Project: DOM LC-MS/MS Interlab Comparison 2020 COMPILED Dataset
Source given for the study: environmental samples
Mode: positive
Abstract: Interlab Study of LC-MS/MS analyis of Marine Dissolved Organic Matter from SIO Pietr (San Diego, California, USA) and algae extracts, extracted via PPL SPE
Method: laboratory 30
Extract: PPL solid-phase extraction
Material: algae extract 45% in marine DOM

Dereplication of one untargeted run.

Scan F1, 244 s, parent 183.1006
123.0797 100 C8H11O+
165.0900 39 C10H13O2+
95.0849 37 C7H11+
147.0796 25 C10H11O+
119.0848 18 C9H11+
121.1004 16
113.9630 11
137.0953 11 C9H13O+
183.1006 9 C10H15O3+ precursor
105.0693 6 C8H9+
93.0693 6 C7H9+
109.1006 6 C8H13+
109.0641 4
81.0694 4
99.0435 3
57.0335 3
125.0590 3
67.0539 3
-> Likely formula C10H14O3 ([M+H]+, ion C10H15O3+). Confidence 0.89.

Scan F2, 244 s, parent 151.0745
151.0746 100 C9H11O2+ precursor
123.0797 93 C8H11O+
105.0693 85 C8H9+
128.0185 75
109.0641 52 C7H9O+
55.0179 51 C3H3O+
133.0640 48 C9H9O+
95.0849 39 C7H11+
79.0538 34 C6H7+
107.0485 29 C7H7O+
100.0237 27
81.0694 24 C6H9+
110.0080 19
91.0536 18 C7H7+
95.0486 18 C6H7O+
93.0694 16 C7H9+
82.0133 16
67.0539 16 C5H7+
-> Composition C9H11O2+; not identified further. Confidence 1.00.

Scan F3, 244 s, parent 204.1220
141.0902 100 C8H13O2+
137.0590 97 C8H9O2+
187.0954 70 C9H15O4+
169.0849 37 C9H13O3+
127.0746 28 C7H11O2+
109.0642 27 C7H9O+
81.0694 12 C6H9+
109.1006 11 C8H13+
204.1197 11 C9H18NO4+ precursor
173.0799 9 C8H13O4+
127.1109 7 C8H15O+
187.0382 6
155.0694 5 C8H11O3+
99.0798 5 C6H11O+
93.0692 3
67.0539 3
85.0642 2
-> Composition C9H18NO4+; not identified further. Confidence 1.00.

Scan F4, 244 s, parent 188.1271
83.0850 100 C6H11+
125.0954 78 C8H13O+
111.0798 58 C7H11O+
153.0901 38 C9H13O2+
171.1006 27 C9H15O3+
55.0543 14 C4H7+
107.0849 13 C8H11+
138.0623 11
142.0937 10
93.0693 9 C7H9+
110.0675 8
69.0695 7 C5H9+
128.0781 5
156.1006 4
126.0987 4
82.0727 4
81.0694 4
97.0643 3
-> Likely formula C9H14O3 ([M+NH4]+, ion C9H18NO3+). Confidence 0.89.

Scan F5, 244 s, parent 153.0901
111.0798 100 C7H11O+
93.0693 82 C7H9+
153.0901 24 C9H13O2+ precursor
95.0486 21 C6H7O+
107.0849 19 C8H11+
135.0797 17 C9H11O+
81.0694 8 C6H9+
83.0849 6 C6H11+
91.0537 6 C7H7+
79.0537 6 C6H7+
125.0954 5 C8H13O+
71.0487 5 C4H7O+
109.0643 3
135.1160 3
112.0832 3
111.0436 3
55.0543 3
107.0486 3
-> Composition C9H13O2+; not identified further. Confidence 1.00.

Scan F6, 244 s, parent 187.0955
137.0590 100 C8H9O2+
141.0902 99 C8H13O2+
109.0642 91 C7H9O+
127.0746 62 C7H11O2+
81.0694 54 C6H9+
99.0798 20 C6H11O+
169.0849 15 C9H13O3+
113.0590 13 C6H9O2+
155.0693 10 C8H11O3+
93.0693 9 C7H9+
83.0850 7 C6H11+
85.0643 7 C5H9O+
125.0953 6 C8H13O+
111.0798 6 C7H11O+
187.0952 5 C9H15O4+ precursor
173.0799 4 C8H13O4+
123.0796 4
151.0746 3
-> Composition C9H15O4+; not identified further. Confidence 1.00.

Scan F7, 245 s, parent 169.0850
109.0642 100 C7H9O+
137.0590 37 C8H9O2+
81.0694 29 C6H9+
123.0797 24 C8H11O+
151.0745 20 C9H11O2+
169.0855 15 C9H13O3+ precursor
127.0746 15 C7H11O2+
95.0850 13 C7H11+
79.0538 12 C6H7+
95.0485 10 C6H7O+
125.0591 8 C7H9O2+
55.0179 8
105.0694 7
109.1005 7
93.0694 6 C7H9+
67.0539 6
133.0640 5
91.0536 5 C7H7+
-> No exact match. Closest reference: Vanylglycol, COc1cc(C(O)CO)ccc1O ([M+H-H2O]+ 167.0703), shifted by +2.0157 (+H2). 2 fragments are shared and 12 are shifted. Ion formula C9H13O3+. The formula is firmer than the structure. May be an in-source fragment of F3.

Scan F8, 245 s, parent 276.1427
223.0952 100 C12H15O4+
209.0797 52 C11H13O4+
181.0847 25 C10H13O3+
163.0744 22 C10H11O2+
111.0434 21 C6H7O2+
167.0695 19 C9H11O3+
149.0589 17 C9H9O2+
241.1059 16 C12H17O5+
135.0797 14 C9H11O+
191.0692 9 C11H11O3+
227.0895 8 C11H15O5+
195.1005 7 C11H15O3+
259.1164 7 C12H19O6+
121.0640 6 C8H9O+
258.1082 5
153.0900 4 C9H13O2+
199.0949 4 C10H15O4+
223.1313 4
-> Likely formula C12H18O6 ([M+NH4]+, ion C12H22NO6+). Confidence 0.99.

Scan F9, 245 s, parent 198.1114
166.0853 100 C9H12NO2+
198.1112 83 C10H16NO3+ precursor
124.0750 80 C7H10NO+
138.0906 34 C8H12NO+
180.1001 17 C10H14NO2+
181.0849 14 C10H13O3+
95.0850 12 C7H11+
123.0797 11 C8H11O+
121.0641 10 C8H9O+
152.1057 10 C9H14NO+
120.0801 10 C8H10N+
139.0746 9 C8H11O2+
148.0747 9 C9H10NO+
153.0901 8 C9H13O2+
152.0784 7
93.0695 6 C7H9+
149.0590 6 C9H9O2+
135.0799 5 C9H11O+
-> Composition C10H16NO3+; not identified further. Confidence 1.00.

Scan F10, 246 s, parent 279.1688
72.0804 100 C4H10N+
120.0801 56 C8H10N+
279.1683 20 C15H23N2O3+ precursor
144.0648 9 C6H10NO3+
86.0960 2
-> Likely formula C15H22N2O3 ([M+H]+, ion C15H23N2O3+). Confidence 0.92.

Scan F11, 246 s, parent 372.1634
337.1263 100 C17H21O7+
355.1357 61 C17H23O8+
319.1159 54 C17H19O6+
291.1212 53 C16H19O5+
89.0592 48 C4H9O2+
133.0853 41 C6H13O3+
309.1313 36 C16H21O6+
319.1528 29
277.1053 25 C15H17O5+
273.1105 25 C16H17O4+
245.1164 23 C15H17O3+
337.1628 22
263.1258 20 C15H19O4+
259.0953 18 C15H15O4+
231.1009 17 C14H15O3+
337.0896 17
301.1053 16 C17H17O5+
295.1161 15 C15H19O6+
-> Composition C17H26NO8+; not identified further. Confidence 1.00.

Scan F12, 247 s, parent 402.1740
231.0849 100 C10H15O6+
155.0694 60 C8H11O3+
213.0745 59 C10H13O5+
195.0642 39 C10H11O4+
367.1369 32 C18H23O8+
349.1265 23 C18H21O7+
167.0694 20 C9H11O3+
137.0592 19 C8H9O2+
321.1316 16 C17H21O6+
111.0435 14 C6H7O2+
385.1497 14
339.1424 12 C17H23O7+
307.1155 10 C16H19O6+
261.1104 9 C15H17O4+
289.1055 9 C16H17O5+
303.1218 9 C17H19O5+
367.0981 8
275.1262 8 C16H19O4+
-> Likely formula C18H24O9 ([M+NH4]+, ion C18H28NO9+). Confidence 0.98.

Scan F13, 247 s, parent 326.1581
326.1580 100 C16H24NO6+ precursor
280.1527 46 C15H22NO4+
95.0850 31 C7H11+
203.1055 24 C13H15O2+
74.0232 24
175.1108 24 C12H15O+
248.1267 20 C14H18NO3+
161.0952 17 C11H13O+
193.1214 16 C12H17O2+
266.1374 16 C14H20NO4+
202.1216 15 C13H16NO+
308.1480 11 C16H22NO5+
230.1162 11 C14H16NO2+
294.1315 10 C15H20NO5+
291.1212 10
309.1315 10
88.0387 9 C3H6NO2+
165.0900 9 C10H13O2+
-> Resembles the [M+H]+ spectrum of 3-Pyrrolidineacetic acid, 2-carboxy-4-[(1Z,3E,5R)-5-carboxy-1-methyl-1,3-hexadien-1-yl]-, (2S,3S,4S)- (CC(=CC=CC(C)C(=O)O)C1CNC(C(=O)O)C1CC(=O)O, m/z 312.1442); the precursor differs by +CH2. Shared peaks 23, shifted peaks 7. Likely C16H23NO6, observed as [M+H]+. Treat the relationship as a lead only.

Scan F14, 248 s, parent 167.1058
95.0486 100 C6H7O+
109.0642 90 C7H9O+
84.9592 31
139.0746 10 C8H11O2+
99.0435 6 C5H7O2+
107.0849 5 C8H11+
93.0694 4
97.0643 3
121.1005 3
102.9697 3
107.0485 3
71.0488 2
125.0591 2
149.0952 2
167.1048 2 C10H15O2+ precursor
111.0798 2
121.0641 2
57.0335 2
-> Composition C10H15O2+; not identified further. Possibly formed in the source. Confidence 1.00.

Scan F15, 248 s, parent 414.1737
379.1371 100 C19H23O8+
361.1259 63 C19H21O7+
397.1466 60 C19H25O9+
333.1317 49 C18H21O6+
351.1421 44 C18H23O7+
315.1210 32 C18H19O5+
287.1263 27 C17H19O4+
319.1163 25 C17H19O6+
379.0977 24
361.1635 23
337.1242 22
379.1750 22
273.1107 22 C16H17O4+
414.1721 22 C19H28NO9+ precursor
343.1162 20 C19H19O6+
301.1058 20 C17H17O5+
291.1212 18 C16H19O5+
333.0950 16 C17H17O7+
-> Composition C19H28NO9+; not identified further. Confidence 1.00.

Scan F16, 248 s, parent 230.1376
195.1006 100 C11H15O3+
213.1110 28 C11H17O4+
177.0901 22 C11H13O2+
149.0954 10 C10H13O+
135.0797 4
167.1058 4
230.1369 3 C11H20NO4+ precursor
107.0849 3
85.0279 2
180.0728 2
111.0799 2
-> Composition C11H20NO4+; not identified further. Confidence 1.00.

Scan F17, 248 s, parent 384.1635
349.1261 100 C18H21O7+
367.1367 73 C18H23O8+
303.1208 44 C17H19O5+
321.1319 42 C17H21O6+
331.1153 41 C18H19O6+
384.1645 36 C18H26NO8+ precursor
349.1635 28
366.1530 26 C18H24NO7+
331.1525 23
275.1264 19 C16H19O4+
303.1577 19
257.1157 19 C16H17O3+
367.1741 18
285.1106 18 C17H17O4+
289.1059 17 C16H17O5+
307.1167 17 C16H19O6+
243.1006 17 C15H15O3+
261.1110 16 C15H17O4+
-> Composition C18H26NO8+; not identified further. Confidence 1.00.

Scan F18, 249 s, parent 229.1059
179.0693 100 C10H11O3+
151.0745 93 C9H11O2+
169.0851 45 C9H13O3+
197.0797 44 C10H13O4+
113.0590 35 C6H9O2+
101.0592 28 C5H9O2+
109.0642 26 C7H9O+
123.0797 25 C8H11O+
85.0279 23 C4H5O2+
137.0592 22 C8H9O2+
155.0695 21 C8H11O3+
165.0901 17 C10H13O2+
215.0904 17 C10H15O5+
129.0539 16 C6H9O3+
183.1006 15 C10H15O3+
105.0693 14 C8H9+
211.0952 13 C11H15O4+
95.0850 10 C7H11+
-> Composition C11H17O5+; not identified further. Confidence 1.00.

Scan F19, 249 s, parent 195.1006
195.1006 100 C11H15O3+ precursor
149.0953 55 C10H13O+
177.1460 38
135.0797 33 C9H11O+
177.0899 30 C11H13O2+
85.0279 28 C4H5O2+
107.0849 19 C8H11+
93.0693 12 C7H9+
136.0751 11
121.0641 8 C8H9O+
131.0849 8 C10H11+
121.1005 8
153.0901 6 C9H13O2+
105.0694 5 C8H9+
79.0538 5 C6H7+
111.0434 5 C6H7O2+
109.0642 5 C7H9O+
164.0694 5
-> Composition C11H15O3+; not identified further. Confidence 1.00.

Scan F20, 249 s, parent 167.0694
95.0486 100 C6H7O+
109.0642 90 C7H9O+
139.0747 17 C8H11O2+
84.9592 9
99.0435 6 C5H7O2+
167.0694 6 C9H11O3+ precursor
111.0798 4
97.0643 3
71.0488 2
125.0590 2
-> Composition C9H11O3+; not identified further. Confidence 1.00.

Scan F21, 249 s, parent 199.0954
139.0746 100 C8H11O2+
167.0693 86 C9H11O3+
111.0798 10 C7H11O+
121.0641 7 C8H9O+
111.0434 7 C6H7O2+
125.0591 6 C7H9O2+
93.0693 5 C7H9+
97.0643 4
153.0901 4
115.0383 4
170.9541 4
181.0851 3
135.0797 3
55.0178 3
199.0947 2 C10H15O4+ precursor
149.0589 2
-> Composition C10H15O4+; not identified further. Confidence 1.00.

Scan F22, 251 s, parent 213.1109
177.0901 100 C11H13O2+
149.0953 30 C10H13O+
195.1006 28 C11H15O3+
159.0796 20 C11H11O+
213.1103 18 C11H17O4+ precursor
107.0849 17 C8H11+
131.0849 13 C10H11+
95.0486 12 C6H7O+
167.1058 10 C10H15O2+
117.0691 9 C9H9+
135.0797 8 C9H11O+
93.0694 5 C7H9+
121.1004 4
83.0486 4 C5H7O+
153.0901 4
91.0536 3
105.0694 3
99.0435 3
-> Composition C11H17O4+; not identified further. Confidence 1.00.

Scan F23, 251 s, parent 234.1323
167.0693 100 C9H11O3+
139.0746 56 C8H11O2+
199.0954 24 C10H15O4+
216.1003 10
153.0901 8 C9H13O2+
102.0544 7
121.0640 6 C8H9O+
185.0795 6 C9H13O4+
93.0694 6 C7H9+
216.1356 4
111.0799 4
203.0322 4
202.1214 4
142.1222 3
188.1047 3
60.0443 3
217.1050 3
99.0798 3
-> Likely formula C10H16O5 ([M+NH4]+, ion C10H20NO5+). Confidence 0.96.

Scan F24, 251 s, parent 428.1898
393.1524 100 C20H25O8+
375.1444 75
393.1137 64
347.1472 61 C19H23O6+
329.1360 51 C19H21O5+
411.1250 44
411.1728 43
365.1180 39
347.1096 39 C18H19O7+
375.0975 36
264.8668 32
301.1414 30 C18H21O4+
315.1211 28 C18H19O5+
365.1622 28
357.1303 28 C20H21O6+
333.1317 26 C18H21O6+
287.0893 25
319.1158 24 C17H19O6+
-> Likely formula C20H26O9 ([M+NH4]+, ion C20H30NO9+). Confidence 0.96.

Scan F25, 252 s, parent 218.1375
155.1057 100 C9H15O2+
201.1109 26 C10H17O4+
97.0643 23 C6H9O+
174.0903 19
200.9469 17
151.0744 14 C9H11O2+
143.0695 12 C7H11O3+
201.0531 11
113.0954 10 C7H13O+
115.0747 10 C6H11O2+
95.0850 9 C7H11+
200.0689 8
176.1054 8
183.1006 8 C10H15O3+
159.0910 8
140.0782 7
123.0798 7 C8H11O+
168.0729 7
-> Likely formula C10H16O4 ([M+NH4]+, ion C10H20NO4+). Confidence 0.98.

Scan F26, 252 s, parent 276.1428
209.0797 100 C11H13O4+
167.0693 55 C9H11O3+
223.0951 40 C12H15O4+
181.0849 36 C10H13O3+
241.1057 24 C12H17O5+
149.0589 10 C9H9O2+
163.0744 8 C10H11O2+
191.0695 6 C11H11O3+
101.0592 5 C5H9O2+
227.0905 5 C11H15O5+
107.0485 4
121.0640 4
199.0955 4
259.1180 3
195.1006 3
139.0748 3
135.0799 3
202.0851 2
-> Likely formula C12H18O6 ([M+NH4]+, ion C12H22NO6+). Confidence 0.99.

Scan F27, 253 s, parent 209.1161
167.0693 100 C9H11O3+
149.0953 82 C10H13O+
95.0486 39 C6H7O+
107.0485 36 C7H7O+
191.1054 35 C12H15O2+
149.0590 30 C9H9O2+
209.1147 25 C12H17O3+ precursor
121.0641 25 C8H9O+
163.0743 15 C10H11O2+
109.0642 15 C7H9O+
163.1107 15 C11H15O+
131.0848 14 C10H11+
121.1004 13
107.0849 13 C8H11+
99.0435 12 C5H7O2+
145.1004 12 C11H13+
173.0952 11 C12H13O+
93.0693 9 C7H9+
-> Composition C12H17O3+; not identified further. Confidence 0.99.

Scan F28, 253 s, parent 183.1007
123.0797 100 C8H11O+
151.0745 57 C9H11O2+
113.9630 34
109.0642 29 C7H9O+
95.0849 24 C7H11+
183.1004 24 C10H15O3+ precursor
125.0590 21 C7H9O2+
111.0434 21 C6H7O2+
137.0953 18 C9H13O+
165.0900 18 C10H13O2+
81.0694 13 C6H9+
168.1247 11
105.0692 11 C8H9+
131.9735 10
159.9681 10
133.0640 10 C9H9O+
141.9579 9
99.0435 8 C5H7O2+
-> Composition C10H15O3+; not identified further. Confidence 0.98.

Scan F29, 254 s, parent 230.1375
195.1005 100 C11H15O3+
213.1109 55 C11H17O4+
177.0900 45 C11H13O2+
149.0953 14 C10H13O+
167.1056 6 C10H15O2+
107.0849 5 C8H11+
230.1361 5 C11H20NO4+ precursor
135.0798 3 C9H11O+
159.0798 3 C11H11O+
131.0845 2 C10H11+
85.0280 2
111.0795 2
130.0856 2
95.0488 2 C6H7O+
-> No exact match. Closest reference: Isolactarorufin, CC1(C)CC2C(C1)C(C)(O)C13CC1(COC3=O)C2O ([M+NH4]+ 284.1856), shifted by -54.0470 (-C4H6). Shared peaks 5, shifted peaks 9. Formula C11H16O4, [M+NH4]+. The scaffold is a hypothesis.
